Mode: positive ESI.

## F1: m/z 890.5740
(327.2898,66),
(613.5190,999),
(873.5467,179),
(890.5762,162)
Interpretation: Fragment formulas: 873.5467 C46H82O13P+, 613.5190 C40H69O4+, 327.2898 C20H39O3+. Ion C46H85NO13P+, likely [M+NH4]+ of C46H81O13P; structure open. Class: Glycerophospholipids. Elutes at 5.4 min.

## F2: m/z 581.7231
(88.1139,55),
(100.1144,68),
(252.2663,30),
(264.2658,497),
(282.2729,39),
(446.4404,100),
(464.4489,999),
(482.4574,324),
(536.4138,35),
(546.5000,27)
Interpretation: Unknown. Elutes at 5.5 min.

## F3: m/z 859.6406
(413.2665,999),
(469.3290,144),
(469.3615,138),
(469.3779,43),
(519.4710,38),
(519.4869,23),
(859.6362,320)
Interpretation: Unassigned. Elutes at 5.5 min.

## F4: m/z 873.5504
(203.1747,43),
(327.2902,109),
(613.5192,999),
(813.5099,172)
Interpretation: Peaks explained: 613.5192 C40H69O4+, 327.2902 C20H39O3+. Ion C46H82O13P+, likely [M+H]+ of C46H81O13P; structure open. Class: Glycerophospholipids. Elutes at 5.5 min.

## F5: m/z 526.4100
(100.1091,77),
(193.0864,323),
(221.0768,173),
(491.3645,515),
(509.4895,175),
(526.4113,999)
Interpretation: Not annotated. Elutes at 5.6 min.

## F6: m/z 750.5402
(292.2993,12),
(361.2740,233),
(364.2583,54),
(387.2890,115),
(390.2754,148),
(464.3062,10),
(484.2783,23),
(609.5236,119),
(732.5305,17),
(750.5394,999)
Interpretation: Ion C43H77NO7P+, likely [M+H]+ of C43H76NO7P; structure open. Class: Glycerophospholipids. Elutes at 6.7 min.

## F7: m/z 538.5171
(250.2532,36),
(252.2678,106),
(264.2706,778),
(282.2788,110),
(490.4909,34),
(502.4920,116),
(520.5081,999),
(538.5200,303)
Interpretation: Fragments: 520.5081 C34H66NO2+, 282.2788 C18H36NO+, 264.2706 C18H34N+, 252.2678 C17H34N+. ceramide; Cer 18:1;O2/16:0; C34H67NO3; [M+H]+. Double-bond positions are not determined. Elutes at 6.8 min.

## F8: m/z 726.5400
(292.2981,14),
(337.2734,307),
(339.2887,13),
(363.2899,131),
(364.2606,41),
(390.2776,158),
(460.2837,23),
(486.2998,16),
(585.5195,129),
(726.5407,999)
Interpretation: Main product ions: 460.2837 C23H43NO6P+, 364.2606 C18H39NO4P+, 363.2899 C23H39O3+, 337.2734 C21H37O3+. [M+H]+ of PE O-36:4, C41H76NO7P. Elutes at 6.9 min.

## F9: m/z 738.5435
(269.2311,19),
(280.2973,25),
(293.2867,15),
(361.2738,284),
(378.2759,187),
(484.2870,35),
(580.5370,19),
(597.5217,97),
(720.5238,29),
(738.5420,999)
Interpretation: Fragment formulas: 597.5217 C40H69O3+, 378.2759 C19H41NO4P+, 361.2738 C23H37O3+. Ion C42H77NO7P+, likely [M+H]+ of C42H76NO7P; structure open. Class: Glycerophospholipids. Elutes at 6.9 min.

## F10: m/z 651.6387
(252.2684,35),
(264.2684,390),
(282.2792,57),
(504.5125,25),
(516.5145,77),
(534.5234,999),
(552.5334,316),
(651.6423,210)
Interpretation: Fragments: 552.5334 C35H70NO3+, 534.5234 C35H68NO2+, 282.2792 C18H36NO+, 264.2684 C18H34N+. [M+NH4]+ of Cer 41:2;O2, C41H79NO3. Elutes at 7.0 min.

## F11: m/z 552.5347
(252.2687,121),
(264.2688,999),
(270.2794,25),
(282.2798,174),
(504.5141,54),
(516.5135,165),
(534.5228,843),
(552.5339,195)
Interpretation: [M+H]+ of Cer 18:1;O2/17:0, C35H69NO3 (rule-based lipid annotation). Double-bond positions are not determined. Co-elutes with F10, which gives this ion as a fragment: possibly formed in the source. Elutes at 7.1 min.

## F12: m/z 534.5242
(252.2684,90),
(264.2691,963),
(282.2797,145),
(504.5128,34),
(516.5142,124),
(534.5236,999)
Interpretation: Peaks explained: 516.5142 C35H66NO+, 282.2797 C18H36NO+, 264.2691 C18H34N+. Composition C35H68NO2+; not identified further. Elutes at 7.1 min.

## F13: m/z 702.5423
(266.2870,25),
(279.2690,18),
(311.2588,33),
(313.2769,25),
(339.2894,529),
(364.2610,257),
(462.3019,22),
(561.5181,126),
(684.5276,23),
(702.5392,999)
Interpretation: Fragment formulas: 462.3019 C23H45NO6P+, 364.2610 C18H39NO4P+, 339.2894 C21H39O3+, 311.2588 C19H35O3+. Ion C39H77NO7P+, likely [M+H]+ of C39H76NO7P; structure open. Class: Glycerophospholipids. Elutes at 7.1 min.

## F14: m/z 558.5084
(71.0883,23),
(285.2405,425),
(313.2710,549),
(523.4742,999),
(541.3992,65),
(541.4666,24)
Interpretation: DG 14:0_16:0, C33H64O5, [M+NH4]+; diacylglycerol by its class-specific fragments. Elutes at 7.3 min.

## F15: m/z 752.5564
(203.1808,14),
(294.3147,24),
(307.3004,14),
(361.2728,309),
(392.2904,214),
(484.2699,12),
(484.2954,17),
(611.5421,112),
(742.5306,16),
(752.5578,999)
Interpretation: Peaks explained: 611.5421 C41H71O3+, 392.2904 C20H43NO4P+, 361.2728 C23H37O3+, 307.3004 C21H39O+, 294.3147 C20H40N+, 203.1808 C15H23+. [M+H]+ of PE O-38:5, C43H78NO7P. Elutes at 7.3 min.

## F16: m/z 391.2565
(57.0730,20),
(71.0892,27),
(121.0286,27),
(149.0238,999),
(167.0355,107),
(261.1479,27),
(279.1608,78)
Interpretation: No annotation. Elutes at 7.5 min.

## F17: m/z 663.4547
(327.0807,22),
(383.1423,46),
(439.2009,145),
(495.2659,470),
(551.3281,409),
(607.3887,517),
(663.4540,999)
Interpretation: Fragments: 607.3887 C38H56O4P+, 551.3281 C34H48O4P+, 495.2659 C30H40O4P+, 439.2009 C26H32O4P+, 383.1423 C22H24O4P+. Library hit: Tris(2,4-di-tert-butylphenyl)phosphate; C42H63O4P; [M+H]+; CC(C)(C)c1ccc(OP(=O)(Oc2ccc(C(C)(C)C)cc2C(C)(C)C)Oc2ccc(C(C)(C)C)cc2C(C)(C)C)c(C(C)(C)C)c1. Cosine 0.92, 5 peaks. Elutes at 7.6 min.

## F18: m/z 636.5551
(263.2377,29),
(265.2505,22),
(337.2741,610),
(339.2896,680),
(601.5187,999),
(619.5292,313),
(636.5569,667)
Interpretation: Fragments: 619.5292 C39H71O5+, 601.5187 C39H69O4+, 339.2896 C21H39O3+, 337.2741 C21H37O3+. [M+NH4]+ of DG 18:1_18:2, C39H70O5 (rule-based lipid annotation). Elutes at 7.7 min.

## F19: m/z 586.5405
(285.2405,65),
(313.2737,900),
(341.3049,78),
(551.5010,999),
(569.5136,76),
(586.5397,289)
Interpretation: Fragments: 569.5136 C35H69O5+, 551.5010 C35H67O4+, 341.3049 C21H41O3+, 313.2737 C19H37O3+. DG 16:0_16:0, C35H68O5, [M+NH4]+; diacylglycerol by its class-specific fragments. Elutes at 7.9 min.

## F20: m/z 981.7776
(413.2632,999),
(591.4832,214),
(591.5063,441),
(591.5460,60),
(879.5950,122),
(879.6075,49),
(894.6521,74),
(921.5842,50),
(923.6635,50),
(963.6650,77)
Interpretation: No annotation. Elutes at 7.9 min.

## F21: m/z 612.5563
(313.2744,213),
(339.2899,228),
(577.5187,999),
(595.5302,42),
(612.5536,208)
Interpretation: Main product ions: 595.5302 C37H71O5+, 577.5187 C37H69O4+, 339.2899 C21H39O3+, 313.2744 C19H37O3+. diacylglycerol; DG 16:0_18:1; C37H70O5; [M+NH4]+. Elutes at 8.0 min.

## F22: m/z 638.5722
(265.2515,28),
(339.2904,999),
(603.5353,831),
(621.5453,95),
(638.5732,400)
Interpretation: Fragment formulas: 603.5353 C39H71O4+, 339.2904 C21H39O3+. [M+NH4]+ of DG 18:1_18:1, C39H72O5 (rule-based lipid annotation). Elutes at 8.0 min.

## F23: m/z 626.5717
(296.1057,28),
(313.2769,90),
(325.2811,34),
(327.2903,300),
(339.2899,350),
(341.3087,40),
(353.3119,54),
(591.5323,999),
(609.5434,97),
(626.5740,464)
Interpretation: Main product ions: 609.5434 C38H73O5+, 591.5323 C38H71O4+, 339.2899 C21H39O3+, 327.2903 C20H39O3+. Head-group and chain ions give diacylglycerol: DG 17:0_18:1, C38H72O5, [M+NH4]+. Elutes at 8.2 min.

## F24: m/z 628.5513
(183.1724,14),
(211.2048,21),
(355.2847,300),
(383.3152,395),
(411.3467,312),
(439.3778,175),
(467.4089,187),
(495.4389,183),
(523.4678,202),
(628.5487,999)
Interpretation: Fragments: 467.4089 C29H55O4+, 411.3467 C25H47O4+, 383.3152 C23H43O4+, 355.2847 C21H39O4+. Level 3: TG 34:0 | C37H70O6 | [M+NH4]+. Elutes at 8.3 min.

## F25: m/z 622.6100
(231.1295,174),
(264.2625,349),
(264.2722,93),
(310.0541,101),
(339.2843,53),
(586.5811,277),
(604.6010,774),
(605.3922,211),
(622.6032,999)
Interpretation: No confident match or formula. Elutes at 8.3 min.

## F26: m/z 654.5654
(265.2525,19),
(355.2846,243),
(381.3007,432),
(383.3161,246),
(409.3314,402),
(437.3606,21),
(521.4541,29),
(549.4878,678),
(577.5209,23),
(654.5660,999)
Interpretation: Assigned ions: 549.4878 C35H65O4+, 381.3007 C23H41O4+. Level 3: TG 36:1 | C39H72O6 | [M+NH4]+. Elutes at 8.4 min.

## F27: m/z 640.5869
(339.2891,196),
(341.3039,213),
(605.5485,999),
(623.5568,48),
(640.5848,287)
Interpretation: Fragments: 605.5485 C39H73O4+, 341.3039 C21H41O3+. Lipid: DG 18:0_18:1 (C39H74O5, [M+NH4]+). Chain lengths come from the fragments; sn-positions and double-bond positions are open. Elutes at 8.5 min.

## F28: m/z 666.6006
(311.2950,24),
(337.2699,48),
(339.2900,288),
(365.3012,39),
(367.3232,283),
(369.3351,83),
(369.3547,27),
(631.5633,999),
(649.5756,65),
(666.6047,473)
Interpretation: Main product ions: 631.5633 C41H75O4+, 369.3351 C23H45O3+, 367.3232 C23H43O3+, 339.2900 C21H39O3+. Level 3: DG 18:1_20:1 | C41H76O5 | [M+NH4]+. Elutes at 8.5 min.

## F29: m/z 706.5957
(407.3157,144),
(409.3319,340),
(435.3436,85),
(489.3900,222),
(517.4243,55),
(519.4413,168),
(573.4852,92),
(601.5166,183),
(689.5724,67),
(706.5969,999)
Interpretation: Fragment formulas: 689.5724 C43H77O6+, 601.5166 C39H69O4+, 573.4852 C37H65O4+, 519.4413 C33H59O4+, 409.3319 C25H45O4+, 407.3157 C25H43O4+. Lipid: TG 40:3 (C43H76O6, [M+NH4]+). Elutes at 8.5 min.

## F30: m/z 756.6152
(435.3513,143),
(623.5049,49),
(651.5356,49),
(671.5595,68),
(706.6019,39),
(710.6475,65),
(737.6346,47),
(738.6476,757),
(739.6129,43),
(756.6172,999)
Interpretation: No confident match or formula. Elutes at 8.6 min.

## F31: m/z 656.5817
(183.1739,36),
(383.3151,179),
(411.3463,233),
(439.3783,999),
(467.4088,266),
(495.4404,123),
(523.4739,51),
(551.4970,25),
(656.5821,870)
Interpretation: Assigned ions: 523.4739 C33H63O4+, 495.4404 C31H59O4+, 467.4088 C29H55O4+, 439.3783 C27H51O4+, 411.3463 C25H47O4+, 383.3151 C23H43O4+. triacylglycerol; TG 36:0; C39H74O6; [M+NH4]+. Only the total of carbons and double bonds is known. Elutes at 8.7 min.

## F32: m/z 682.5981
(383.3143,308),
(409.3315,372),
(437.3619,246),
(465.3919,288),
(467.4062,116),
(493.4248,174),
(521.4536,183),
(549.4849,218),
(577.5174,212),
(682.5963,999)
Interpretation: [M+NH4]+ of TG 38:1, C41H76O6 (rule-based lipid annotation). Sum composition; the individual chains are not resolved. Elutes at 8.8 min.

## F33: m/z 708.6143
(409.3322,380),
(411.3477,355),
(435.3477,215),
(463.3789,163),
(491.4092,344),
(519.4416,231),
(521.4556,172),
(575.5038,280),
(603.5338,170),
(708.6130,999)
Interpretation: Assigned ions: 575.5038 C37H67O4+, 491.4092 C31H55O4+, 411.3477 C25H47O4+, 409.3322 C25H45O4+. Lipid: TG 40:2 (C43H78O6, [M+NH4]+). Sum composition; the individual chains are not resolved. Elutes at 8.8 min.

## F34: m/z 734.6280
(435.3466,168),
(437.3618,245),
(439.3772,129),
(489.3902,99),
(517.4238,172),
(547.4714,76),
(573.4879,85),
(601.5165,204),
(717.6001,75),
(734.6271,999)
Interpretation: Fragments: 601.5165 C39H69O4+, 517.4238 C33H57O4+, 437.3618 C27H49O4+, 435.3466 C27H47O4+. Level 3: TG 42:3 | C45H80O6 | [M+NH4]+. Elutes at 9.0 min.

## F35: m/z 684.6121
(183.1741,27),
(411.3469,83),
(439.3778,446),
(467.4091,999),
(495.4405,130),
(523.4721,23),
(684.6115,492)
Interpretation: Fragments: 467.4091 C29H55O4+, 439.3778 C27H51O4+. [M+NH4]+ of TG 38:0, C41H78O6 (rule-based lipid annotation). Only the total of carbons and double bonds is known. Elutes at 9.1 min.

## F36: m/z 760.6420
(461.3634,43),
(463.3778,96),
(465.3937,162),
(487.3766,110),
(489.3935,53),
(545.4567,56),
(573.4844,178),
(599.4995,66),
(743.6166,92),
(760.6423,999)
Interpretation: Main product ions: 573.4844 C37H65O4+, 487.3766 C31H51O4+, 465.3937 C29H53O4+, 463.3778 C29H51O4+. Level 3: TG 44:4 | C47H82O6 | [M+NH4]+. Sum composition; the individual chains are not resolved. Elutes at 9.1 min.

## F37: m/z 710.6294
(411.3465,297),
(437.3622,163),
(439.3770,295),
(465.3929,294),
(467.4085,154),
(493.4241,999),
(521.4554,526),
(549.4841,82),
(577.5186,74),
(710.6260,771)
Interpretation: Main product ions: 521.4554 C33H61O4+, 493.4241 C31H57O4+. Lipid: TG 40:1 (C43H80O6, [M+NH4]+). Sum composition; the individual chains are not resolved. Elutes at 9.1 min.

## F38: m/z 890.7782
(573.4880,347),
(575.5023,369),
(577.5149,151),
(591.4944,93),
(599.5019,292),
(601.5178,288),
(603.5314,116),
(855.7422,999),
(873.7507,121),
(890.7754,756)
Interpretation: Main product ions: 855.7422 C55H99O6+, 601.5178 C39H69O4+, 575.5023 C37H67O4+, 573.4880 C37H65O4+. Ion C55H104NO7+, likely [M+NH4]+ of C55H100O7; structure open. Class: Glycerolipids. Elutes at 9.2 min.

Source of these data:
Run type: pooled QC
Method: QTOF positive mode
Data set: Metabolomics Workbench ST000777 - GNPS - Metabolic Adaptations to Chronic and Acute Exercise in Overweight Adults (ATX-Study) preliminary data
MassIVE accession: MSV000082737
